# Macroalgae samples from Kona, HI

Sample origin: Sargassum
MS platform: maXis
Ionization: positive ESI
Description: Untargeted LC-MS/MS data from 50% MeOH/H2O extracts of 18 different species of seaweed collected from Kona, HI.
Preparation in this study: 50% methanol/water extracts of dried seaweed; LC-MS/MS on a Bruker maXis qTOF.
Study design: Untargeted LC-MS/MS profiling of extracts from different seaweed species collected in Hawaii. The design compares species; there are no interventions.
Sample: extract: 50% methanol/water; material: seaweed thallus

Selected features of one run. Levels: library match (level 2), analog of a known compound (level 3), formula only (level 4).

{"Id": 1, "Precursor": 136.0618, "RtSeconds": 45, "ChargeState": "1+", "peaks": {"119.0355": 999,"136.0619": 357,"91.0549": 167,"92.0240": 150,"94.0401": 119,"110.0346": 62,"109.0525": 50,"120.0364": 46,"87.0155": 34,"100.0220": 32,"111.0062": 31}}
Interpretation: Ion formula C5H6N5+; adduct and structure open. Estimated probability 1.00.
Assigned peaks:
  136.0619 C5H6N5+ (precursor)
  119.0355 C5H3N4+ loss of NH3
  94.0401 C4H4N3+ loss of CH2N2
  92.0240 C4H2N3+ loss of CH4N2

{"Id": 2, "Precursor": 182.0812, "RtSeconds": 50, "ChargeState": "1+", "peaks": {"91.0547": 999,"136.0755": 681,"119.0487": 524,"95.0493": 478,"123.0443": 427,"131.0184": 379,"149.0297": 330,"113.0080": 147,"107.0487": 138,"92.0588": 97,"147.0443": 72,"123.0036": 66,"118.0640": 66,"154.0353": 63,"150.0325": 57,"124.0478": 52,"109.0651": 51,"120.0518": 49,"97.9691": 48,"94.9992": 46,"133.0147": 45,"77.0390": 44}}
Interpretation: Formula C9H11NO3, ion [M+H]+. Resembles Tyrosine (NC(Cc1ccc(O)cc1)C(=O)O) but not peak for peak; possibly an isomer.
Assigned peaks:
  147.0443 C9H7O2+ loss of H2O + NH3
  136.0755 C8H10NO+ loss of CH2O2
  123.0443 C7H7O2+ loss of C2H5NO
  119.0487 C8H7O+ loss of CH5NO2
  109.0651 C7H9O+ loss of C2H3NO2
  107.0487 C7H7O+ loss of C2H5NO2
  95.0493 C6H7O+ loss of C3H5NO2
  91.0547 C7H7+ loss of C2H5NO3
  77.0390 C6H5+

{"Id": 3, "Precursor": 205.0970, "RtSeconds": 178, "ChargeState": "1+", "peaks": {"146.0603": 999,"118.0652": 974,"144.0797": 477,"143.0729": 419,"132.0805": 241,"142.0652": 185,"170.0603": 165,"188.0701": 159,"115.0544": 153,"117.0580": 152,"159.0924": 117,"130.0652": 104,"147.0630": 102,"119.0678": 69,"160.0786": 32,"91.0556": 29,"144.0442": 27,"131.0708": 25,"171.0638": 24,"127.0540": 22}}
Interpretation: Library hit: Tryptophan; C11H12N2O2; [M+H]+; NC(Cc1c[nH]c2ccccc12)C(=O)O.
Assigned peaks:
  188.0701 C11H10NO2+ loss of NH3
  170.0603 C11H8NO+ loss of H2O + NH3
  159.0924 C10H11N2+ tryptophan immonium
  146.0603 C9H8NO+ loss of C2H5NO
  143.0729 C10H9N+•
  142.0652 C10H8N+ loss of CH5NO2
  132.0805 C9H10N+ (*Cc1c[nH]c2ccccc12)
  130.0652 C9H8N+ indolylmethyl (quinolinium)
  127.0540 C10H7+ loss of CH6N2O2
  118.0652 C8H8N+ (*c1c[nH]c2ccccc12)
  117.0580 C8H7N+•
  115.0544 C9H7+ loss of C2H6N2O2

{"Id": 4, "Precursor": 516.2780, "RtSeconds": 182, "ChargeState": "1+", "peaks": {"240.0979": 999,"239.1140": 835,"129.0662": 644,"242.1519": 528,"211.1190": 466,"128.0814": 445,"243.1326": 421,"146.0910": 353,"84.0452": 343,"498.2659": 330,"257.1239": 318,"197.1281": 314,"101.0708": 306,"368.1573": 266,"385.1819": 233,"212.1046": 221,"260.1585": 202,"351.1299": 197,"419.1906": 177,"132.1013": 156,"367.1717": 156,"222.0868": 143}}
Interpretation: Likely formula C21H37N7O8 ([M+H]+, ion C21H38N7O8+). Estimated probability 0.98.
Assigned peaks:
  498.2659 C21H36N7O7+ loss of H2O
  385.1819 C15H25N6O6+
  368.1573 C15H22N5O6+
  367.1717 C15H23N6O5+
  351.1299 C17H21NO7+•
  243.1326 C9H17N5O3+•
  240.0979 C10H14N3O4+
  239.1140 C10H15N4O3+
  222.0868 C10H12N3O3+
  211.1190 C9H15N4O2+
  197.1281 C10H17N2O2+
  132.1013 C6H14NO2+
  129.0662 C5H9N2O2+
  128.0814 C5H10N3O+
  101.0708 C4H9N2O+
  84.0452 C4H6NO+
Candidates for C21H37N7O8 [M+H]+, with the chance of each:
  CC(C)CC(NC(=O)C(CCC(N)=O)NC(=O)C(CCC(N)=O)NC(=O)C(N)CCC(N)=O)C(=O)O (in silico): 0.07
  CCC(C)C(NC(=O)C(CCC(N)=O)NC(=O)C(CCC(N)=O)NC(=O)C(N)CCC(N)=O)C(=O)O (in silico): 0.05
  not listed: 0.88

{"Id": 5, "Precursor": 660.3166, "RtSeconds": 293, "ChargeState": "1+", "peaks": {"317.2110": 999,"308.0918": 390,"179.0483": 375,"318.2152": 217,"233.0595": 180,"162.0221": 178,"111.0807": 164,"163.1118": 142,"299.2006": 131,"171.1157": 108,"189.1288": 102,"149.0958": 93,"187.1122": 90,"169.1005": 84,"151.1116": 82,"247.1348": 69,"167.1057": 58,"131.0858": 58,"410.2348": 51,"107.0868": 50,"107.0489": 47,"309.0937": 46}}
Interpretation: Likely formula C30H49N3O11S ([M+H]+, ion C30H50N3O11S+). Estimated probability 0.92.
Assigned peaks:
  410.2348 C22H36NO4S+
  317.2110 C20H29O3+
  299.2006 C20H27O2+
  187.1122 C13H15O+
  169.1005 C13H13+
  167.1057 C10H15O2+
  163.1118 C11H15O+
  162.0221 C5H8NO3S+
  151.1116 C10H15O+
  149.0958 C10H13O+
  131.0858 C10H11+
  111.0807 C7H11O+
  107.0489 C7H7O+

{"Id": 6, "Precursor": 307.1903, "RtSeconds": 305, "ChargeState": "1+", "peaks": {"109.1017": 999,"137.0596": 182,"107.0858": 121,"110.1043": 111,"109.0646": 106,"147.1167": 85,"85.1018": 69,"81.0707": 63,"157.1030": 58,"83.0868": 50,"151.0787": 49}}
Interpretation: Ion formula C18H27O4+; adduct and structure open. Estimated probability 0.99.
Assigned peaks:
  147.1167 C11H15+
  137.0596 C8H9O2+
  109.1017 C8H13+
  109.0646 C7H9O+
  107.0858 C8H11+
  85.1018 C6H13+
  81.0707 C6H9+

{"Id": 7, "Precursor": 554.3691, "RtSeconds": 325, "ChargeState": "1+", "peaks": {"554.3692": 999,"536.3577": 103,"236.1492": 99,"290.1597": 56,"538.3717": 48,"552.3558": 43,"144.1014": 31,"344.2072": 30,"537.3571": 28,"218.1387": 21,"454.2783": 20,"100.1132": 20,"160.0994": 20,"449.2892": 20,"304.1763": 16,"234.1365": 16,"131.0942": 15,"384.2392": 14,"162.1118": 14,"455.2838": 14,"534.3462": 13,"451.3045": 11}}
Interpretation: Level 4: C30H52NO8+.
Assigned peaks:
  554.3692 C30H52NO8+ (precursor)
  536.3577 C30H50NO7+ loss of H2O
  454.2783 C24H40NO7+
  451.3045 C26H43O6+
  449.2892 C26H41O6+
  384.2392 C20H34NO6+
  344.2072 C17H30NO6+
  304.1763 C14H26NO6+
  290.1597 C13H24NO6+
  236.1492 C10H22NO5+
  218.1387 C10H20NO4+
  162.1118 C7H16NO3+
  144.1014 C7H14NO2+

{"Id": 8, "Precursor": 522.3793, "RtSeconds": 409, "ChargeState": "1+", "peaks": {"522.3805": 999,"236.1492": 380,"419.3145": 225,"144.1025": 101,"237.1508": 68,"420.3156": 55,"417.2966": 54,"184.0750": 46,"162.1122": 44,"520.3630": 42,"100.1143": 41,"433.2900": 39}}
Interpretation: Fragments are those of a lyso-DGTS or lyso-DGTA betaine lipid. Mass fits LDGTS 20:4, C30H51NO6, as [M+H]+. The chain is known only by its carbons and double bonds.
Assigned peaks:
  522.3805 C30H52NO6+ (precursor)
  419.3145 C26H43O4+
  236.1492 C10H22NO5+
  162.1122 C7H16NO3+
  144.1025 C7H14NO2+

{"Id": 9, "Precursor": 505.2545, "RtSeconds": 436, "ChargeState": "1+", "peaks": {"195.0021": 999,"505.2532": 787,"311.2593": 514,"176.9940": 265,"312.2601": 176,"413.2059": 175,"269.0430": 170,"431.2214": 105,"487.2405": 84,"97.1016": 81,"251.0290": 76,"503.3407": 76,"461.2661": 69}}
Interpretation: Lipid LPG 16:1 (C22H43O9P, [M+Na]+); chains and positions are not fixed. Estimated probability 0.96.
Assigned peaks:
  505.2532 C22H43NaO9P+ (precursor)
  413.2059 C19H35NaO6P+ loss of C3H8O3
  311.2593 C19H35O3+
  251.0290 C6H13NaO7P+
  195.0021 C3H9NaO6P+
  97.1016 C7H13+

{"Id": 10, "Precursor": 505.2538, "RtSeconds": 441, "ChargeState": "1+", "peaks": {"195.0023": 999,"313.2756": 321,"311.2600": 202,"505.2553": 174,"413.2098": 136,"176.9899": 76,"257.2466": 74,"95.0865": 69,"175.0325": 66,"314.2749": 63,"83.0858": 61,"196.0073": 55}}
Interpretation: Likely formula C22H43O9P ([M+Na]+, ion C22H43NaO9P+). Estimated probability 0.98.
Assigned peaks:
  505.2553 C22H43NaO9P+ (precursor)
  413.2098 C21H34O6P+ loss of CH9NaO3
  257.2466 C16H33O2+
  195.0023 C3H9NaO6P+
  83.0858 C6H11+

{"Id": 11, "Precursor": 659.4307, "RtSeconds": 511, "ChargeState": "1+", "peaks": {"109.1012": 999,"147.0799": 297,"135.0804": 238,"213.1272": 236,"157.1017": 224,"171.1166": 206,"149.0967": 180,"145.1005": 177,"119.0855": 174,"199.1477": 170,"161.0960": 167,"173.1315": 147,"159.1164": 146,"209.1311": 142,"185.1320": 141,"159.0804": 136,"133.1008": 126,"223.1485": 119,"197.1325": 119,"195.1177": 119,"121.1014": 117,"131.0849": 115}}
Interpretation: Level 2: Fucoxanthin | C42H58O6 | [M+H]+ | C(C=CC=C(C)C=CC=C(C)C=C=C1C(C)(C)CC(OC(C)=O)CC1(C)O)=C(C)C=CC=C(C)C(=O)CC12OC1(C)CC(O)CC2(C)C Regioisomers cannot be ruled out by MS2.
Assigned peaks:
  223.1485 C17H19+
  213.1272 C15H17O+
  199.1477 C15H19+
  197.1325 C15H17+
  195.1177 C15H15+
  185.1320 C14H17+
  173.1315 C13H17+
  171.1166 C13H15+
  161.0960 C11H13O+
  159.1164 C12H15+
  159.0804 C11H11O+
  157.1017 C12H13+
  149.0967 C10H13O+
  147.0799 C10H11O+
  145.1005 C11H13+
  135.0804 C9H11O+
  133.1008 C10H13+
  121.1014 C9H13+
  119.0855 C9H11+
  109.1012 C8H13+

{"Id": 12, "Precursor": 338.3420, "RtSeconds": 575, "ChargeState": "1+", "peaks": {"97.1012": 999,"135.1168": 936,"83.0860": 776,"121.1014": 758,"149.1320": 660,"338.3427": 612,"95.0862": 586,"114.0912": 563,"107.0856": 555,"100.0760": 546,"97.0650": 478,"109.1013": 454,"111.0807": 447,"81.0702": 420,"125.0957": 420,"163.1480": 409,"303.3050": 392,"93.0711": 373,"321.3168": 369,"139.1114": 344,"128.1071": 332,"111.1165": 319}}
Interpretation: Ion formula C22H44NO+; adduct and structure open. Class: Fatty Acyls. Estimated probability 1.00.
Assigned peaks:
  338.3427 C22H44NO+ (precursor)
  303.3050 C22H39+ loss of H2O + NH3
  163.1480 C12H19+
  149.1320 C11H17+
  139.1114 C9H15O+
  135.1168 C10H15+
  128.1071 C7H14NO+
  125.0957 C8H13O+
  121.1014 C9H13+
  114.0912 C6H12NO+
  111.1165 C8H15+
  111.0807 C7H11O+
  109.1013 C8H13+
  107.0856 C8H11+
  100.0760 C5H10NO+
  97.1012 C7H13+
  97.0650 C6H9O+
  95.0862 C7H11+
  83.0860 C6H11+
  81.0702 C6H9+

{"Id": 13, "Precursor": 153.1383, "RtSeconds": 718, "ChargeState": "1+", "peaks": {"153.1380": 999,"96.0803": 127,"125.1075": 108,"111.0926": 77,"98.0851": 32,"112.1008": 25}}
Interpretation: Ion formula C9H17N2+; adduct and structure open. Estimated probability 1.00.
Assigned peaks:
  153.1380 C9H17N2+ (precursor)
  125.1075 C7H13N2+ loss of C2H4
  111.0926 C6H11N2+ loss of C3H6
  96.0803 C6H10N+ loss of C3H7N
